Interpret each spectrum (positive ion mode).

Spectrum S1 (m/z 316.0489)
strong (>30%): 130.0499 [C5H8NO3+] 168.9954 [C7H5O3S+] 184.9903 [C7H5O4S+] 211.0059 [C9H7O4S+] 257.0114 [C10H9O6S+] 274.0379 [C10H12NO6S+]
medium (5-30%): 166.9797 192.9954 [C9H5O3S+] 210.0889 252.0325 [C11H10NO4S+] 256.0274 [C10H10NO5S+] 258.0147 298.0380 [C12H12NO6S+]
weak (<5%): 138.9848 210.0218 212.0093 228.0325 230.0812 239.0008 [C10H7O5S+] 254.0788 270.0429 275.0413 275.1389 316.0486 [C12H14NO7S+ (precursor)]
Likely formula C12H13NO7S ([M+H]+, ion C12H14NO7S+). Class: Carboxylic acids and derivatives. Observed at 2.1 min.

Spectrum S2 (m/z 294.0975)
strong (>30%): 120.0808 [C8H10N+] 184.0757 [C12H10NO+] 230.0813 [C13H12NO3+]
medium (5-30%): 166.0863 [C9H12NO2+] 185.0790 231.0846
weak (<5%): 131.0492 [C9H7O+] 202.0863 248.0917
Ion C14H16NO6+; neutral C14H15NO6, RDBE 8; structure open. Observed at 2.2 min.

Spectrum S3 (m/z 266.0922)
strong (>30%): 220.0870 [C14H10N3+] 222.1026 [C14H12N3+] 266.0924 [C15H12N3O2+ (precursor)]
medium (5-30%): 168.0807 [C12H10N+] 195.0917 [C13H11N2+] 248.0818 [C15H10N3O+]
weak (<5%): 120.0808 130.0975 149.0347 [C7H5N2O2+] 154.0651 [C11H8N+] 166.0863 195.1120 207.0792 210.1026 [C13H12N3+] 219.1130 221.0903 223.1063 238.0974 [C14H12N3O+] 249.0858
Likely formula C15H11N3O2 ([M+H]+, ion C15H12N3O2+). Observed at 2.2 min.

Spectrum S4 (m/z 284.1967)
strong (>30%): 225.1597 [C12H21N2O2+] 242.1862 [C12H24N3O2+] 267.1127 284.1967 [C14H26N3O3+ (precursor)]
medium (5-30%): 126.0913 [C7H12NO+] 197.1648 [C11H21N2O+] 224.1758 [C12H22N3O+] 226.1633 243.1900 249.1022 256.2019 [C13H26N3O2+] 268.1161
weak (<5%): 112.0756 132.1019 141.1021 197.1284 [C10H17N2O2+] 207.1491 237.1021 243.1338 250.1058 266.1288 266.1862 [C14H24N3O2+]
Ion formula C14H26N3O3+; adduct and structure open. Observed at 2.3 min.
Possible structures for C14H25N3O3 [M+H]+ (probability): CC(=O)NCCCCC1NC(=O)C(CC(C)C)NC1=O (in silico) (13%); other (87%)

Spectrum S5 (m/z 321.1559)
strong (>30%): 156.0768 [C6H10N3O2+] 174.0874 [C6H12N3O3+] 261.1234 [C14H17N2O3+] 321.1558 [C15H21N4O4+ (precursor)]
medium (5-30%): 120.0808 [C8H10N+] 128.0818 [C5H10N3O+] 129.1024 215.1181 [C13H15N2O+] 262.1270 303.1453 [C15H19N4O3+]
weak (<5%): 110.0714 116.0705 127.0866 128.0708 [C6H10NO2+] 134.0364 166.0864 175.0906 187.1229 192.1020 216.1024 258.1236 262.1076 [C14H16NO4+] 279.9662
Likely formula C15H20N4O4 ([M+H]+, ion C15H21N4O4+). Class: Carboxylic acids and derivatives. Observed at 2.3 min.
Possible structures for C15H20N4O4 [M+H]+ (probability): NC(N)=NCCCC(=O)C(=O)NC(Cc1ccccc1)C(=O)O (in silico) (10%); other (90%)

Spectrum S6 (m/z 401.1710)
strong (>30%): 192.1018 [C11H14NO2+] 250.1074 [C13H16NO4+] 268.1179 [C13H18NO5+]
medium (5-30%): 150.0913 [C9H12NO+] 164.1069 [C10H14NO+] 174.0913 [C11H12NO+] 180.1019 [C10H14NO2+] 210.1123 [C11H16NO3+] 238.1074 [C12H16NO4+] 251.1111 269.1213 295.1441 [C18H19N2O2+] 307.1440 [C19H19N2O2+] 314.1860 325.1546 [C19H21N2O3+] 383.1602 [C21H23N2O5+] 401.1695 [C21H25N2O6+ (precursor)]
weak (<5%): 116.0705 129.1023 138.0913 [C8H12NO+] 193.1046 308.1472 326.1574
Likely formula C21H24N2O6 ([M+H]+, ion C21H25N2O6+). Observed at 2.3 min.

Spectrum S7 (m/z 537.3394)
strong (>30%): 129.1023 226.1551 [C11H20N3O2+] 341.2185 [C16H29N4O4+]
medium (5-30%): 110.0713 [C5H8N3+] 227.1588 537.3395 [C26H45N6O6+ (precursor)]
weak (<5%): 102.0550 116.0706 120.0808 136.0757 148.0602 166.0865 169.1336 197.1285 [C10H17N2O2+] 201.1232 215.1393 229.1550 244.1655 342.2213 440.2867
Likely formula C26H44N6O6 ([M+H]+, ion C26H45N6O6+). Class: Polypeptides. Observed at 2.4 min.
Possible structures for C26H44N6O6 [M+H]+ (probability): CC(C)C(NC(=O)C1CCCN1)C(=O)N1CCCC1C(=O)NC(CCCCN)C(=O)N1CCCC1C(=O)O (in silico) (17%); other (83%)

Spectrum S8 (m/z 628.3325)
strong (>30%): 284.1241 415.2188 [C18H31N4O7+]
medium (5-30%): 129.1023 155.0815 [C7H11N2O2+] 159.0917 [C10H11N2+] 186.1237 [C8H16N3O2+] 187.0714 [C7H11N2O4+] 243.1340 261.1447 302.1345 318.1659 369.2134 397.2080 416.2215
weak (<5%): 110.0713 127.0866 132.1018 197.1287 214.1186 230.1132 256.1292 285.1276 381.1556 398.1824
Likely formula C27H45N7O10 ([M+H]+, ion C27H46N7O10+). Observed at 2.4 min.
Possible structures for C27H45N7O10 [M+H]+ (probability): CCC(C)C(NC(=O)C(CCC(=O)O)NC(=O)CNC(=O)C1CCCN1C(=O)C(NC(=O)C(N)CC(N)=O)C(C)C)C(=O)O (in silico) (8%); CC(C)CC(NC(=O)C(CCC(=O)O)NC(=O)CNC(=O)C1CCCN1C(=O)C(NC(=O)C(N)CC(N)=O)C(C)C)C(=O)O (in silico) (3%); other (89%)

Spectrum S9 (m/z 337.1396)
strong (>30%): 120.0808 [C8H10N+] 130.0499 [C5H8NO3+] 166.0863 [C9H12NO2+] 186.0913 [C12H12NO+]
medium (5-30%): 172.0604 [C7H10NO4+] 232.0969 [C13H14NO3+] 277.1183 [C14H17N2O4+] 291.1339 [C15H19N2O4+]
weak (<5%): 121.0841 167.0896 187.0947 231.1129 273.1232 295.1288
Likely formula C16H20N2O6 ([M+H]+, ion C16H21N2O6+). Class: Carboxylic acids and derivatives. Observed at 2.5 min.
Possible structures for C16H20N2O6 [M+H]+ (probability): CC(=O)NC(CCC(=O)NC(Cc1ccccc1)C(=O)O)C(=O)O (in silico) (19%); other (81%)

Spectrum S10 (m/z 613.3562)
strong (>30%): 284.1242 [C12H18N3O5+] 369.2134 383.1927 [C17H27N4O6+] 397.2084 [C18H29N4O6+] 468.2820 [C22H38N5O6+] 496.2768 [C23H38N5O7+] 514.2872 [C23H40N5O8+] 613.3567 [C28H49N6O9+ (precursor)]
medium (5-30%): 129.1024 155.0815 [C7H11N2O2+] 169.1336 [C9H17N2O+] 187.0711 [C7H11N2O4+] 197.1284 [C10H17N2O2+] 215.1392 [C10H19N2O3+] 229.1547 [C11H21N2O3+] 231.1705 [C11H23N2O3+] 243.1340 254.1500 [C12H20N3O3+] 256.1292 [C11H18N3O4+] 285.1276 300.1555 [C13H22N3O5+] 355.1978 365.1824 384.1962 398.2114 478.2657 [C23H36N5O6+] 497.2802 515.2903
weak (<5%): 110.0713 [C5H8N3+] 118.0863 [C5H12NO2+] 120.0809 229.1187 342.2028 [C16H28N3O5+] 351.2025 379.1983 469.2850
Likely formula C28H48N6O9 ([M+H]+, ion C28H49N6O9+). Observed at 2.6 min.

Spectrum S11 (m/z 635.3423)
strong (>30%): 314.1711 [C14H24N3O5+]
medium (5-30%): 183.1494 [C10H19N2O+] 211.1442 [C11H19N2O2+] 217.1184 [C9H17N2O4+] 296.1606 [C14H22N3O4+] 315.1747 635.3406 [C30H47N6O9+ (precursor)]
weak (<5%): 116.0706 126.0549 129.1022 195.1128 [C10H15N2O2+] 199.1078 213.1234 245.1286 294.1812 391.2341 419.2285 427.2555
Likely formula C30H46N6O9 ([M+H]+, ion C30H47N6O9+). Class: Polypeptides. Observed at 2.6 min.
Possible structures for C30H46N6O9 [M+H]+ (probability): CC(C)CC(NC(=O)C1CCCN1C(=O)C1CCC(=O)N1)C(=O)N1CCCC1C(=O)N1CCCC1C(=O)NC(C(=O)O)C(C)O (in silico) (13%); CCC(C)C(NC(=O)C1CCCN1C(=O)C1CCC(=O)N1)C(=O)N1CCCC1C(=O)N1CCCC1C(=O)NC(C(=O)O)C(C)O (in silico) (3%); other (84%)

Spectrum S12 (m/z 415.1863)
strong (>30%): 120.0808 [C8H10N+] 162.0914 [C10H12NO+] 166.0863 [C9H12NO2+] 208.0969 [C11H14NO3+]
medium (5-30%): 190.0863 [C11H12NO2+]
weak (<5%): 121.0842 129.1022 163.0947 167.0896 209.1004
Ion formula C22H27N2O6+; adduct and structure open. Observed at 2.6 min.
Possible structures for C11H13NO3 [2M+H]+ (probability): N-acetylphenylalanine, CC(=O)NC(Cc1ccccc1)C(=O)O (30%); other (70%)

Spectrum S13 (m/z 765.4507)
strong (>30%): 129.1023 226.1552 [C11H20N3O2+] 341.2186
medium (5-30%): 169.1336 [C9H17N2O+] 197.1286 [C10H17N2O2+] 227.1587 244.1658 [C11H22N3O3+] 326.1711 537.3397 700.3387 765.4505 [C36H61N8O10+ (precursor)]
weak (<5%): 201.1237 229.1182 [C10H17N2O4+] 342.2223 422.2769 425.2396 538.3429 650.4258 [C32H56N7O7+] 701.3418
Likely formula C36H60N8O10 ([M+H]+, ion C36H61N8O10+). Class: Carboxylic acids and derivatives. Observed at 2.6 min.

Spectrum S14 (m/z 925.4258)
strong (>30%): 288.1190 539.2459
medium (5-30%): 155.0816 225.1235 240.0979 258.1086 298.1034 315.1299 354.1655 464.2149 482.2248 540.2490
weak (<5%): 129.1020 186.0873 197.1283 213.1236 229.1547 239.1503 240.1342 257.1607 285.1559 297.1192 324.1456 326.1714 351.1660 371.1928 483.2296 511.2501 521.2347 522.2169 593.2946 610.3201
Not annotated. Observed at 2.6 min.

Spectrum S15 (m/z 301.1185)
strong (>30%): 269.0921 [C15H13N2O3+] 301.1183 [C16H17N2O4+ (precursor)]
medium (5-30%): 223.0867 [C14H11N2O+] 251.0814 [C15H11N2O2+] 255.1128 [C15H15N2O2+] 283.1077 [C16H15N2O3+]
weak (<5%): 146.0601 188.0706 [C11H10NO2+] 195.0915 208.1333 224.0901 236.1285 238.0160 254.1384 270.0959
Likely formula C16H16N2O4 ([M+H]+, ion C16H17N2O4+). Observed at 2.6 min.

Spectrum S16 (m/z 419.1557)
strong (>30%): 131.0815 [C5H11N2O2+] 153.0659 [C7H9N2O2+] 233.0921 [C12H13N2O3+] 261.0869 [C13H13N2O4+] 283.1401 [C12H19N4O4+] 289.0818 [C14H13N2O5+]
medium (5-30%): 125.0710 [C6H9N2O+] 129.1023 136.0393 [C7H6NO2+] 137.0232 [C7H5O3+] 206.0448 [C10H8NO4+] 216.0657 [C12H10NO3+] 226.1186 [C10H16N3O3+] 232.0606 [C12H10NO4+] 234.0954 265.1295 284.1437 290.0852
weak (<5%): 110.0714 114.0549 [C5H8NO2+] 116.0707 [C5H10NO2+] 120.0809 [C8H10N+] 154.0497 154.0693 188.0706 224.0943 248.1030 257.0374 262.0905 263.1385 401.1464
Likely formula C19H22N4O7 ([M+H]+, ion C19H23N4O7+). Class: Carboxylic acids and derivatives. Observed at 2.7 min.

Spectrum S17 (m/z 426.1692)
strong (>30%): 104.0529 [C4H10NS+] 133.0318 [C5H9O2S+] 150.0584 [C5H12NO2S+] 166.0863 [C9H12NO2+] 216.0690 [C9H14NO3S+] 231.1129 [C13H15N2O2+] 408.1589 [C19H26N3O5S+]
medium (5-30%): 120.0808 [C8H10N+] 168.0656 [C8H10NO3+] 170.0634 [C8H12NOS+] 232.0970 [C13H14NO3+] 259.1077 [C14H15N2O3+] 277.1183 [C14H17N2O4+] 278.1022 [C14H16NO5+] 362.1534 [C18H24N3O3S+] 390.1482 [C19H24N3O4S+] 409.1639
weak (<5%): 102.0550 122.0600 [C7H8NO+] 129.1021 131.0161 151.0618 167.0897 186.0915 215.0850 232.1159 278.1215 380.1633 426.1689 [C19H28N3O6S+ (precursor)]
Likely formula C19H27N3O6S ([M+H]+, ion C19H28N3O6S+). Class: Carboxylic acids and derivatives. Observed at 2.7 min.
Possible structures for C19H27N3O6S [M+H]+ (probability): CSCCC(NC(=O)CCC(N)C(=O)NC(Cc1ccccc1)C(=O)O)C(=O)O (in silico) (21%); other (79%)

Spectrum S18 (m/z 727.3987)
strong (>30%): 284.1241 369.2135 397.2082 514.2870 [C23H40N5O8+]
medium (5-30%): 110.0713 [C5H8N3+] 129.1022 155.0813 [C7H11N2O2+] 186.1237 [C8H16N3O2+] 213.1234 [C10H17N2O3+] 229.1547 [C11H21N2O3+] 243.1341 256.1290 [C11H18N3O4+] 285.1272 299.0850 300.1558 335.1231 [C16H19N2O6+] 352.1505 378.1295 395.1561 398.2118 400.1124 496.2776 515.2906
weak (<5%): 120.0808 [C8H10N+] 136.0756 [C8H10NO+] 197.1284 [C10H17N2O2+] 214.1187 215.1391 [C10H19N2O3+] 231.1703 [C11H23N2O3+] 244.1288 291.1334 [C15H19N2O4+] 312.1553 370.2162 415.2192 511.2503 [C22H35N6O8+] 610.3193
Likely formula C32H54N8O11 ([M+H]+, ion C32H55N8O11+). Class: Carboxylic acids and derivatives. Observed at 2.7 min.
Possible structures for C32H54N8O11 [M+H]+ (probability): CCC(C)C(NC(=O)C(CCC(=O)O)NC(=O)CNC(=O)C1CCCN1C(=O)C(NC(=O)C(N)CC(N)=O)C(C)C)C(=O)NC(C(=O)O)C(C)C (in silico) (8%); CC(C)CC(NC(=O)C(CCC(=O)O)NC(=O)CNC(=O)C1CCCN1C(=O)C(NC(=O)C(N)CC(N)=O)C(C)C)C(=O)NC(C(=O)O)C(C)C (in silico) (3%); other (89%)

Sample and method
Organism: Streptomyces sp.
Acquired on: Q Exactive
Preparation in this study: Strains grown 14 days at 28 C on solid ISP-2 in 96-deep-well plates, extracted with methanol by sonication, dried, redissolved in 50% methanol. Kinetex C18 UHPLC, Q Exactive, positive mode DDA.
Time: 14 days
Extract: methanol
Material: culture extract
Medium: ISP-2 agar
Method: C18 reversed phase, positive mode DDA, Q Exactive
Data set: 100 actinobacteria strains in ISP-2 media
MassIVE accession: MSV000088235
